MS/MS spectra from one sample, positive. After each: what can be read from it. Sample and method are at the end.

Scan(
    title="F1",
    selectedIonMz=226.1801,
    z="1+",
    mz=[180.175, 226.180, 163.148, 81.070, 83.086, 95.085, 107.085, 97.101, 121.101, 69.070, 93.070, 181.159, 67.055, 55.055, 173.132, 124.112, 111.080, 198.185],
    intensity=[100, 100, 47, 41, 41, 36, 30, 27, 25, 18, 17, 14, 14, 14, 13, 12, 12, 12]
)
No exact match. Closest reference: FA 13:1;O2 ([M+H-H2O]+ 227.1642), shifted by -0.9840 (+HN -O). Ion formula C13H24NO2+. Probably O replaced by NH (such as acid to amide); the site is not known. Treat the relationship as a lead only. Eluted at 4.3 min.
Peak formulas, by exact mass: 55.055 C4H7+; 67.055 C5H7+; 69.070 C5H9+; 81.070 C6H9+; 83.086 C6H11+; 93.070 C7H9+; 95.085 C7H11+; 97.101 C7H13+; 107.085 C8H11+; 111.080 C7H11O+; 121.101 C9H13+; 124.112 C8H14N+; 163.148 C12H19+ loss of CH5NO2; 180.175 C12H22N+ loss of CH2O2; 181.159 C12H21O+ loss of CH3NO; 226.180 C13H24NO2+ precursor

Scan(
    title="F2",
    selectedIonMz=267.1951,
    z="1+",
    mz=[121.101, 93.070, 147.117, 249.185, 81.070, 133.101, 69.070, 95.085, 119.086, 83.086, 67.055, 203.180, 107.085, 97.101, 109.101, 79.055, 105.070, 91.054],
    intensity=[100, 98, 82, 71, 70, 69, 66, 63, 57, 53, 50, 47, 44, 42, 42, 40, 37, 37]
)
Ion formula C16H27O3+; adduct and structure open. Eluted at 4.8 min.
Peak formulas, by exact mass: 67.055 C5H7+; 69.070 C5H9+; 79.055 C6H7+; 81.070 C6H9+; 83.086 C6H11+; 91.054 C7H7+; 93.070 C7H9+; 95.085 C7H11+; 97.101 C7H13+; 105.070 C8H9+; 107.085 C8H11+; 109.101 C8H13+; 119.086 C9H11+; 121.101 C9H13+; 133.101 C10H13+; 147.117 C11H15+; 203.180 C15H23+ loss of CH2O2 + H2O; 249.185 C16H25O2+ loss of H2O

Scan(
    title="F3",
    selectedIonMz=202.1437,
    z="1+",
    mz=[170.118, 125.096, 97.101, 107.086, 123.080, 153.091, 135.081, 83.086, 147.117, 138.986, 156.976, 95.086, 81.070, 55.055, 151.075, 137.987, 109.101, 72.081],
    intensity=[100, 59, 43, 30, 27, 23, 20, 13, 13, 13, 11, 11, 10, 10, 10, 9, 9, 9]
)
Likely formula C10H19NO3 ([M+H]+, ion C10H20NO3+). Class: Fatty Acyls. Eluted at 3.4 min.
Structure candidates for C10H19NO3 [M+H]+, most likely first: methyl 9-amino-9-oxononanoate, COC(=O)CCCCCCCC(N)=O, p=42%; 10-amino-10-oxodecanoic acid, NC(=O)CCCCCCCCC(=O)O, p=3%; 8-amino-3,6-dimethyl-8-oxooctanoic acid, CC(CCC(C)CC(=O)O)CC(N)=O, p=3%; other, p=52%
Peak formulas, by exact mass: 55.055 C4H7+; 72.081 C4H10N+; 81.070 C6H9+; 83.086 C6H11+; 95.086 C7H11+; 97.101 C7H13+; 107.086 C8H11+ loss of C2H9NO3; 109.101 C8H13+ loss of C2H7NO3; 123.080 C8H11O+ loss of C2H9NO2; 125.096 C8H13O+ loss of C2H7NO2; 135.081 C9H11O+ loss of CH9NO2; 153.091 C9H13O2+ loss of CH7NO; 170.118 C9H16NO2+ loss of CH4O

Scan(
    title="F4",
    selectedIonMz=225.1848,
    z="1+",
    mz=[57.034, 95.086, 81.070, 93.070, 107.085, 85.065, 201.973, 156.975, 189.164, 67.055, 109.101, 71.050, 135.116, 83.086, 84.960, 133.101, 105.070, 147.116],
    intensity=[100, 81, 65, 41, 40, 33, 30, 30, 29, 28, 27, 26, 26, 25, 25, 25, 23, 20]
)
Ion formula C14H25O2+; adduct and structure open. Eluted at 4.8 min.
Peak formulas, by exact mass: 57.034 C3H5O+; 67.055 C5H7+; 71.050 C4H7O+; 81.070 C6H9+; 83.086 C6H11+; 85.065 C5H9O+; 93.070 C7H9+; 95.086 C7H11+; 105.070 C8H9+; 107.085 C8H11+; 109.101 C8H13+; 135.116 C10H15+ loss of C4H10O2; 147.116 C11H15+ loss of C3H10O2; 189.164 C14H21+ loss of 2 H2O

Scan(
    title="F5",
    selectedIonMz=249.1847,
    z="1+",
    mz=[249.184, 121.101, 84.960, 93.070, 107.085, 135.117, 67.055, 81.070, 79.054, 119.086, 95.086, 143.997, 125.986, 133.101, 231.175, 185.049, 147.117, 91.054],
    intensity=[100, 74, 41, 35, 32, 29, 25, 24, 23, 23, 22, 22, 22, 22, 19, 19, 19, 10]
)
Ion formula C16H25O2+; adduct and structure open. Eluted at 4.5 min.
Peak formulas, by exact mass: 67.055 C5H7+; 79.054 C6H7+; 81.070 C6H9+; 91.054 C7H7+; 93.070 C7H9+; 95.086 C7H11+; 107.085 C8H11+; 119.086 C9H11+; 121.101 C9H13+; 133.101 C10H13+; 135.117 C10H15+; 147.117 C11H15+; 231.175 C16H23O+ loss of H2O; 249.184 C16H25O2+ precursor

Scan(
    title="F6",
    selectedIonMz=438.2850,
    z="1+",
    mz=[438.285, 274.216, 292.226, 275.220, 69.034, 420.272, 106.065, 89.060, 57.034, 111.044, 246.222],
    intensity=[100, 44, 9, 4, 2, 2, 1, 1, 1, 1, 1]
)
Ion formula probably C24H40NO6+. Eluted at 3.9 min.
Peak formulas, by exact mass: 69.034 C4H5O+; 274.216 C18H28NO+; 292.226 C18H30NO2+; 438.285 C24H40NO6+ precursor

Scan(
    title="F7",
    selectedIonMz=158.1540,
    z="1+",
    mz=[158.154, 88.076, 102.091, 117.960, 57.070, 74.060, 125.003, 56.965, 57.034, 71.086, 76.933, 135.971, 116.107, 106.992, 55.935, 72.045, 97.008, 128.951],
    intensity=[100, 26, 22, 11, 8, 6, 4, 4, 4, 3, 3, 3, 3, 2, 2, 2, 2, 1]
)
Likely formula C9H19NO ([M+H]+, ion C9H20NO+). Eluted at 4.6 min.
Peak formulas, by exact mass: 57.034 C3H5O+; 57.070 C4H9+; 71.086 C5H11+ loss of C4H9NO; 72.045 C3H6NO+ loss of C6H14; 74.060 C3H8NO+ loss of C6H12; 88.076 C4H10NO+ loss of C5H10; 102.091 C5H12NO+ loss of C4H8; 116.107 C6H14NO+ loss of C3H6; 158.154 C9H20NO+ precursor

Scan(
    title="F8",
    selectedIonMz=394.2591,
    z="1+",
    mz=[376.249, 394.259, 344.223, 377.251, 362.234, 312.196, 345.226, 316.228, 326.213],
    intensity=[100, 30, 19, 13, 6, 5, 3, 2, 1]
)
Likely formula C22H35NO5 ([M+H]+, ion C22H36NO5+). Class: Prenol lipids. Eluted at 4.5 min.
Peak formulas, by exact mass: 312.196 C20H26NO2+ loss of C2H10O3; 344.223 C21H30NO3+ loss of CH6O2; 362.234 C21H32NO4+ loss of CH4O; 376.249 C22H34NO4+ loss of H2O; 394.259 C22H36NO5+ precursor

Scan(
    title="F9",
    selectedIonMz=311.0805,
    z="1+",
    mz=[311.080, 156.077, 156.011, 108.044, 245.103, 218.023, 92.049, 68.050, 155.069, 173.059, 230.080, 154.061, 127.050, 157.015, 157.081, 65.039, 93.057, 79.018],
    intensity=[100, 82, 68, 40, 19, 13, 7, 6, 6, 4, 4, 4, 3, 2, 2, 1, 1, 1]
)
Putatively Sulfadimethoxine (C12H14N4O4S, [M+H]+): c1cc(N)ccc1S(=O)(=O)Nc1cc(OC)nc(OC)n1. Belongs to Benzenoids > Benzene and substituted derivatives. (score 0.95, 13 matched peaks). Eluted at 3.6 min.
Peak formulas, by exact mass: 65.039 C5H5+; 92.049 C6H6N+ (piece *c1ccc(N)cc1); 108.044 C6H6NO+; 127.050 C5H7N2O2+; 154.061 C6H8N3O2+ (piece *Nc1cc(OC)nc(OC)n1); 156.011 C6H6NO2S+ (piece *S(=O)(=O)c1ccc(N)cc1); 156.077 C6H10N3O2+ (piece *Nc1cc(OC)nc(OC)n1); 218.023 C6H8N3O4S+ (piece *S(=O)(=O)Nc1cc(OC)nc(OC)n1); 245.103 C12H13N4O2+ loss of H2O2S; 311.080 C12H15N4O4S+ precursor

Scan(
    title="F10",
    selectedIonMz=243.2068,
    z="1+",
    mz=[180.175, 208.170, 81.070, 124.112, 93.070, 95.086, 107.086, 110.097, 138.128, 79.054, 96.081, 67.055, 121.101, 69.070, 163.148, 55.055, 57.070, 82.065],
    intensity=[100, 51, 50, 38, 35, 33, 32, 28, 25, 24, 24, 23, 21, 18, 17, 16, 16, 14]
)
Likely formula C13H23NO2 ([M+NH4]+, ion C13H27N2O2+). Eluted at 4.5 min.
Structure candidates for C13H23NO2 [M+NH4]+, most likely first: 12-cyanododecanoic acid, N#CCCCCCCCCCCCC(=O)O, p=32%; other, p=68%
Peak formulas, by exact mass: 55.055 C4H7+; 57.070 C4H9+; 67.055 C5H7+; 69.070 C5H9+; 79.054 C6H7+; 81.070 C6H9+; 82.065 C5H8N+; 93.070 C7H9+; 95.086 C7H11+; 96.081 C6H10N+; 107.086 C8H11+; 110.097 C7H12N+; 121.101 C9H13+; 124.112 C8H14N+; 138.128 C9H16N+; 163.148 C12H19+ loss of CH8N2O2; 180.175 C12H22N+ loss of CH5NO2; 208.170 C13H22NO+ loss of H2O + NH3

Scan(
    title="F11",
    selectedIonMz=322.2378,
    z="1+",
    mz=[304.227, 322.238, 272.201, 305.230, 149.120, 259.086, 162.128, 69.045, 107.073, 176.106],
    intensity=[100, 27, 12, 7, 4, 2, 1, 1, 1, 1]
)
Likely formula C19H31NO3 ([M+H]+, ion C19H32NO3+). Eluted at 4.4 min.
Peak formulas, by exact mass: 272.201 C18H26NO+ loss of CH6O2; 304.227 C19H30NO2+ loss of H2O; 322.238 C19H32NO3+ precursor

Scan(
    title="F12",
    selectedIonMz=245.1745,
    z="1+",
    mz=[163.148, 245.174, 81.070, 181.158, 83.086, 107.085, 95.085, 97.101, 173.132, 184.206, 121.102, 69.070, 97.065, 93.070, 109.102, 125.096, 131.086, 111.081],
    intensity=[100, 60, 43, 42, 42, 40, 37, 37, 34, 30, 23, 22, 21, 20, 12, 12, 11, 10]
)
C13H24O4, [M+H]+: Brassylic acid or an isomer (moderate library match). O=C(O)CCCCCCCCCCCC(=O)O Lipid shorthand: FA 13:1;O2. Chain isomers are possible. Class: Lipids and lipid-like molecules > Fatty Acyls. Eluted at 4.9 min.
Peak formulas, by exact mass: 69.070 C5H9+; 81.070 C6H9+; 83.086 C6H11+; 93.070 C7H9+; 95.085 C7H11+; 97.065 C6H9O+; 97.101 C7H13+; 107.085 C8H11+; 109.102 C8H13+; 111.081 C7H11O+; 121.102 C9H13+; 125.096 C8H13O+; 131.086 C10H11+; 163.148 C12H19+ loss of CH6O4; 173.132 C13H17+ loss of H8O4; 181.158 C12H21O+ loss of CH2O2 + H2O; 245.174 C13H25O4+ precursor

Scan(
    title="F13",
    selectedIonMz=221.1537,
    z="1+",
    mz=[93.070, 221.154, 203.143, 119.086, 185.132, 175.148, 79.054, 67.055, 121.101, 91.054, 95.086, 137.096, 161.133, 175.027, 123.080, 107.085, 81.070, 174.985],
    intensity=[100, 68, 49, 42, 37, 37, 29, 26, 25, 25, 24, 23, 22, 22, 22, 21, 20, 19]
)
Ion formula C14H21O2+; adduct and structure open. Eluted at 4.0 min.
Peak formulas, by exact mass: 67.055 C5H7+; 79.054 C6H7+; 81.070 C6H9+; 91.054 C7H7+; 93.070 C7H9+; 95.086 C7H11+; 107.085 C8H11+; 119.086 C9H11+; 121.101 C9H13+; 123.080 C8H11O+ loss of C6H10O; 137.096 C9H13O+ loss of C5H8O; 161.133 C12H17+ loss of C2H4O2; 175.148 C13H19+ loss of CH2O2; 185.132 C14H17+ loss of 2 H2O; 203.143 C14H19O+ loss of H2O; 221.154 C14H21O2+ precursor

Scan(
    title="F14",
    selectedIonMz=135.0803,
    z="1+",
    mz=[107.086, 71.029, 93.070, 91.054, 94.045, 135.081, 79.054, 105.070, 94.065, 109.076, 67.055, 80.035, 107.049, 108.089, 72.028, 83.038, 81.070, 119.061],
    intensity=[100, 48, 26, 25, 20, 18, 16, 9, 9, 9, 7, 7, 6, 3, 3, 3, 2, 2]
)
Likely formula C9H10O ([M+H]+, ion C9H11O+). Class: Benzene and substituted derivatives. Eluted at 4.7 min.
Structure candidates for C9H10O [M+H]+, most likely first: 2,4-Dimethylbenzaldehyde, Cc1ccc(C=O)c(C)c1, p=15%; 3,4-Dimethylbenzaldehyde, Cc1ccc(C=O)cc1C, p=9%; 3,5-Dimethylbenzaldehyde, Cc1cc(C)cc(C=O)c1, p=5%; 2,3-Dimethylbenzaldehyde, Cc1cccc(C=O)c1C, p=4%; other, p=67%
Peak formulas, by exact mass: 67.055 C5H7+ loss of C4H4O; 79.054 C6H7+ loss of C3H4O; 91.054 C7H7+ loss of C2H4O; 93.070 C7H9+ loss of C2H2O; 105.070 C8H9+ loss of CH2O; 107.049 C7H7O+ loss of C2H4; 107.086 C8H11+ loss of CO; 135.081 C9H11O+ precursor

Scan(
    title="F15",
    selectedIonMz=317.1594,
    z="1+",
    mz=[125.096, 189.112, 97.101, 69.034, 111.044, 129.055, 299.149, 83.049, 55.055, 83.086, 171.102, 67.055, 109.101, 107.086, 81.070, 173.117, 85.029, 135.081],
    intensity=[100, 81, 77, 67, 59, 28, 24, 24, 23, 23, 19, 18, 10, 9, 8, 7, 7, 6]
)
Ion formula C15H25O7+; adduct and structure open. Eluted at 3.6 min.
Peak formulas, by exact mass: 55.055 C4H7+; 67.055 C5H7+; 69.034 C4H5O+; 81.070 C6H9+; 83.049 C5H7O+; 83.086 C6H11+; 85.029 C4H5O2+; 97.101 C7H13+; 107.086 C8H11+; 109.101 C8H13+; 111.044 C6H7O2+; 125.096 C8H13O+; 129.055 C6H9O3+; 135.081 C9H11O+; 171.102 C9H15O3+; 173.117 C9H17O3+; 189.112 C9H17O4+; 299.149 C15H23O6+ loss of H2O

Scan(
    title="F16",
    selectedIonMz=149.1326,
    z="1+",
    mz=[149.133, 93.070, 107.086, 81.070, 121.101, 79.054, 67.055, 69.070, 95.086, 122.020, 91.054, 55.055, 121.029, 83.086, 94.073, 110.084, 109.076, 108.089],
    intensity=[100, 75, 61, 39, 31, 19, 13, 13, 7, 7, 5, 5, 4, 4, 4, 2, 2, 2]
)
Ion formula C11H17+; adduct and structure open. Eluted at 4.5 min.
Peak formulas, by exact mass: 55.055 C4H7+ loss of C7H10; 67.055 C5H7+ loss of C6H10; 69.070 C5H9+ loss of C6H8; 79.054 C6H7+ loss of C5H10; 81.070 C6H9+ loss of C5H8; 83.086 C6H11+ loss of C5H6; 91.054 C7H7+ loss of C4H10; 93.070 C7H9+ loss of C4H8; 95.086 C7H11+ loss of C4H6; 107.086 C8H11+ loss of C3H6; 121.101 C9H13+ loss of C2H4; 149.133 C11H17+ precursor

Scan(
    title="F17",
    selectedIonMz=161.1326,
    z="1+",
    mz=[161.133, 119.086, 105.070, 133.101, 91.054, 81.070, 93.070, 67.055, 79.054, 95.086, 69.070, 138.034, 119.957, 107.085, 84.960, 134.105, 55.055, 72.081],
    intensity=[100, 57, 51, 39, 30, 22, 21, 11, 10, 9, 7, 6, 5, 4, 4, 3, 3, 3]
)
Ion formula C12H17+; adduct and structure open. Eluted at 4.7 min.
Peak formulas, by exact mass: 55.055 C4H7+; 67.055 C5H7+ loss of C7H10; 69.070 C5H9+ loss of C7H8; 79.054 C6H7+ loss of C6H10; 81.070 C6H9+ loss of C6H8; 91.054 C7H7+ loss of C5H10; 93.070 C7H9+ loss of C5H8; 95.086 C7H11+ loss of C5H6; 105.070 C8H9+ loss of C4H8; 107.085 C8H11+ loss of C4H6; 119.086 C9H11+ loss of C3H6; 133.101 C10H13+ loss of C2H4; 161.133 C12H17+ precursor

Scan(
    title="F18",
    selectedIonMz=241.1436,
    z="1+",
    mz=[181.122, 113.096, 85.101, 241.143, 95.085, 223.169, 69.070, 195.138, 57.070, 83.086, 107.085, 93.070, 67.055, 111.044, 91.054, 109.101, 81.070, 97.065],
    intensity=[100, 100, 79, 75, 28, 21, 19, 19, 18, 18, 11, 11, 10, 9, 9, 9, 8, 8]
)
Ion formula probably C13H21O4+. Eluted at 4.6 min.
Structure candidates for C13H20O4 [M+H]+, most likely first: Cedarmycin A, C=C1C(=O)OCC1COC(=O)CCCC(C)C, p=10%; [(1R,2R)-2-methyl-3-oxo-2-(3-oxobutyl)cyclohexyl] acetate, CC(=O)CCC1(C)C(=O)CCCC1OC(C)=O, p=5%; CC(=O)OCC1C2CCC(C2)C1COC(C)=O, p=4%; other, p=81%
Peak formulas, by exact mass: 57.070 C4H9+; 67.055 C5H7+; 69.070 C5H9+; 81.070 C6H9+; 83.086 C6H11+; 85.101 C6H13+; 91.054 C7H7+; 93.070 C7H9+; 95.085 C7H11+; 97.065 C6H9O+; 107.085 C8H11+; 109.101 C8H13+; 111.044 C6H7O2+; 113.096 C7H13O+; 181.122 C11H17O2+ loss of C2H4O2; 195.138 C12H19O2+ loss of CH2O2; 241.143 C13H21O4+ precursor

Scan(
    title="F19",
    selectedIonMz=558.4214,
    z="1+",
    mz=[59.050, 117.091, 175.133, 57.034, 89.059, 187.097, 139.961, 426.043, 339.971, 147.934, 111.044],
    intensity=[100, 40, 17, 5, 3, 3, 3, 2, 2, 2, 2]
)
PPG (9), CC(O)COC(C)COC(C)COC(C)COC(C)COC(C)COC(C)COC(C)COC(C)CO; C27H56O10, [M+NH4]+. No standard was run. Class: Organooxygen compounds. Eluted at 4.9 min.
Structure candidates for C27H56O10 [M+NH4]+, most likely first: PPG (9), CC(O)COC(C)COC(C)COC(C)COC(C)COC(C)COC(C)COC(C)COC(C)CO, p=97%; other, p=3%
Peak formulas, by exact mass: 57.034 C3H5O+; 59.050 C3H7O+; 117.091 C6H13O2+; 175.133 C9H19O3+

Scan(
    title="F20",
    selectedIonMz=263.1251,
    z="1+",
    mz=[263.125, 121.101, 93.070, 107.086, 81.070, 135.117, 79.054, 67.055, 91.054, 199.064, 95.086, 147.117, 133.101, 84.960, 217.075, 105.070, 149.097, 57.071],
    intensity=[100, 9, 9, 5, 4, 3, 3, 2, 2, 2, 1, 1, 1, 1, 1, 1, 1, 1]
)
Ion formula C13H20NaO4+; adduct and structure open. Another ion of the same compound would help confirm this. Eluted at 4.8 min.
Peak formulas, by exact mass: 57.071 C4H9+; 67.055 C5H7+; 79.054 C6H7+; 81.070 C6H9+; 91.054 C7H7+; 93.070 C7H9+; 95.086 C7H11+; 105.070 C8H9+; 107.086 C8H11+; 121.101 C9H13+; 133.101 C10H13+; 135.117 C10H15+; 147.117 C11H15+; 149.097 C10H13O+; 263.125 C13H20NaO4+ precursor

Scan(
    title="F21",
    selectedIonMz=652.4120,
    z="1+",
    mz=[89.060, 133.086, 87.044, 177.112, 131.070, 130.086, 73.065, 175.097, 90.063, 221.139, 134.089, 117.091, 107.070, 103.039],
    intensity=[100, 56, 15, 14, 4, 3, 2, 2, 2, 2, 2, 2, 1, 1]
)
Tentative: HO-PEG14-OH (C28H58O15, [M+NH4]+), C(COCCOCCOCCO)OCCOCCOCCOCCOCCOCCOCCOCCOCCOCCO, or a close isomer. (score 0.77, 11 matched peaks). Eluted at 3.1 min.
Peak formulas, by exact mass: 73.065 C4H9O+; 87.044 C4H7O2+; 89.060 C4H9O2+; 117.091 C6H13O2+; 131.070 C6H11O3+; 133.086 C6H13O3+; 175.097 C8H15O4+; 177.112 C8H17O4+; 221.139 C10H21O5+

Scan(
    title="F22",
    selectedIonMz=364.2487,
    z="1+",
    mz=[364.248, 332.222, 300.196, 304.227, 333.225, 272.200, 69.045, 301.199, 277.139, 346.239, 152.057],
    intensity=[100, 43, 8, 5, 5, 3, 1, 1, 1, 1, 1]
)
Likely formula C21H33NO4 ([M+H]+, ion C21H34NO4+). Eluted at 4.4 min.
Peak formulas, by exact mass: 272.200 C18H26NO+ loss of C3H8O3; 300.196 C19H26NO2+ loss of C2H8O2; 304.227 C19H30NO2+ loss of C2H4O2; 332.222 C20H30NO3+ loss of CH4O; 364.248 C21H34NO4+ precursor

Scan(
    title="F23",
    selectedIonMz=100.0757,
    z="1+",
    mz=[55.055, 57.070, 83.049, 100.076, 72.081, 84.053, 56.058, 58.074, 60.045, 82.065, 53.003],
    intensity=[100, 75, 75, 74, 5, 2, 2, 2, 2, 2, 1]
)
Ion formula C5H10NO+; adduct and structure open. Eluted at 3.4 min.
Peak formulas, by exact mass: 55.055 C4H7+ loss of CH3NO; 57.070 C4H9+ loss of HNCO; 72.081 C4H10N+ loss of CO; 83.049 C5H7O+ loss of NH3; 100.076 C5H10NO+ precursor

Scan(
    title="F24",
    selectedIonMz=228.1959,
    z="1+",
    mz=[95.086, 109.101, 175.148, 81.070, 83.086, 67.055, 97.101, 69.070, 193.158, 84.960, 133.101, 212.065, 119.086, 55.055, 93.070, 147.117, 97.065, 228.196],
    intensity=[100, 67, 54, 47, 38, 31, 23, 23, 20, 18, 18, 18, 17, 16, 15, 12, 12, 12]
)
Ion formula C13H26NO2+; adduct and structure open. Class: Fatty Acyls. Eluted at 4.6 min.
Peak formulas, by exact mass: 55.055 C4H7+; 67.055 C5H7+; 69.070 C5H9+; 81.070 C6H9+; 83.086 C6H11+; 93.070 C7H9+; 95.086 C7H11+; 97.065 C6H9O+; 97.101 C7H13+; 109.101 C8H13+; 119.086 C9H11+; 133.101 C10H13+ loss of C3H13NO2; 147.117 C11H15+ loss of C2H11NO2; 175.148 C13H19+ loss of 2 H2O + NH3; 193.158 C13H21O+ loss of H2O + NH3; 228.196 C13H26NO2+ precursor

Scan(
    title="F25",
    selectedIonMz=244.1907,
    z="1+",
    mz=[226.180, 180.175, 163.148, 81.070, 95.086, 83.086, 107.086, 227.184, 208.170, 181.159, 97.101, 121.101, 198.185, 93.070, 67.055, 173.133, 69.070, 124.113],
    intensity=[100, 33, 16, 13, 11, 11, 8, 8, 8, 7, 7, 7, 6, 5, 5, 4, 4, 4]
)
Likely formula C13H25NO3 ([M+H]+, ion C13H26NO3+). Class: Fatty Acyls. Eluted at 4.3 min.
Structure candidates for C13H25NO3 [M+H]+, most likely first: 13-amino-13-oxotridecanoic acid, NC(=O)CCCCCCCCCCCC(=O)O (in silico), p=21%; other, p=79%
Peak formulas, by exact mass: 67.055 C5H7+; 81.070 C6H9+; 83.086 C6H11+; 93.070 C7H9+; 95.086 C7H11+; 97.101 C7H13+; 107.086 C8H11+; 121.101 C9H13+; 163.148 C12H19+ loss of CH7NO3; 180.175 C12H22N+ loss of CH2O2 + H2O; 181.159 C12H21O+ loss of CH5NO2; 198.185 C12H24NO+ loss of CH2O2; 208.170 C13H22NO+ loss of 2 H2O; 226.180 C13H24NO2+ loss of H2O

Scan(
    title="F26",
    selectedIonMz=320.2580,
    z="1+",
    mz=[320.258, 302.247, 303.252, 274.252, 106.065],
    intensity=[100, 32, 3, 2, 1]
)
Likely formula C20H33NO2 ([M+H]+, ion C20H34NO2+). Eluted at 4.9 min.
Peak formulas, by exact mass: 274.252 C19H32N+ loss of CH2O2; 302.247 C20H32NO+ loss of H2O; 320.258 C20H34NO2+ precursor

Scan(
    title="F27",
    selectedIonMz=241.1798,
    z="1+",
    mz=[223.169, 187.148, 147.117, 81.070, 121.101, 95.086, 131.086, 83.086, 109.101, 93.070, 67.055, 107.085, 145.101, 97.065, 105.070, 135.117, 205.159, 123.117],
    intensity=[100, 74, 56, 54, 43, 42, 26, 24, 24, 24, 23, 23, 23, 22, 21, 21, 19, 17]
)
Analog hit: 8-hydroxy-8-(3-octyloxiran-2-yl)octanoic acid | CCCCCCCCC1OC1C(O)CCCCCCC(=O)O | [M+H-H2O]+ | delta -56.0626 | -C4H8. That gives C14H25O3+. Treat the relationship as a lead only. Eluted at 4.8 min.
Peak formulas, by exact mass: 67.055 C5H7+; 81.070 C6H9+; 83.086 C6H11+; 93.070 C7H9+; 95.086 C7H11+; 97.065 C6H9O+; 105.070 C8H9+; 107.085 C8H11+; 109.101 C8H13+; 121.101 C9H13+; 123.117 C9H15+; 131.086 C10H11+; 135.117 C10H15+; 147.117 C11H15+ loss of C3H10O3; 187.148 C14H19+ loss of 3 H2O; 205.159 C14H21O+ loss of 2 H2O; 223.169 C14H23O2+ loss of H2O

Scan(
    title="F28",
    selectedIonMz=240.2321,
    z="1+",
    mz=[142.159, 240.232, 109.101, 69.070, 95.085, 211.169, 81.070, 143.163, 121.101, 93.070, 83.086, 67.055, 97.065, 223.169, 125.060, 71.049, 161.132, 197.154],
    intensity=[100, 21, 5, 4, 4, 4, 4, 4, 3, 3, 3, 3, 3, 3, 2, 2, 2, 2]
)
Likely formula C15H29NO ([M+H]+, ion C15H30NO+). Eluted at 4.2 min.
Peak formulas, by exact mass: 69.070 C5H9+; 81.070 C6H9+; 95.085 C7H11+; 109.101 C8H13+; 142.159 C9H20N+ loss of C6H10O; 240.232 C15H30NO+ precursor

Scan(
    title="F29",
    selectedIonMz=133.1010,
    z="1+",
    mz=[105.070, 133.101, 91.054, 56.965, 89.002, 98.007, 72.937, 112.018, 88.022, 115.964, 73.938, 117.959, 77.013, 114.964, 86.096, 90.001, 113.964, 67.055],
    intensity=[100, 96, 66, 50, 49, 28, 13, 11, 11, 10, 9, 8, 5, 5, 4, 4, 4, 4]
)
Ion formula C10H13+; adduct and structure open. Eluted at 3.2 min.
Peak formulas, by exact mass: 67.055 C5H7+ loss of C5H6; 91.054 C7H7+ loss of C3H6; 105.070 C8H9+ loss of C2H4; 133.101 C10H13+ precursor

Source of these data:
MS platform: Q Exactive
Run type: blank
Method: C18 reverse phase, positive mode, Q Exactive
Data set: ONR Primary - plasma
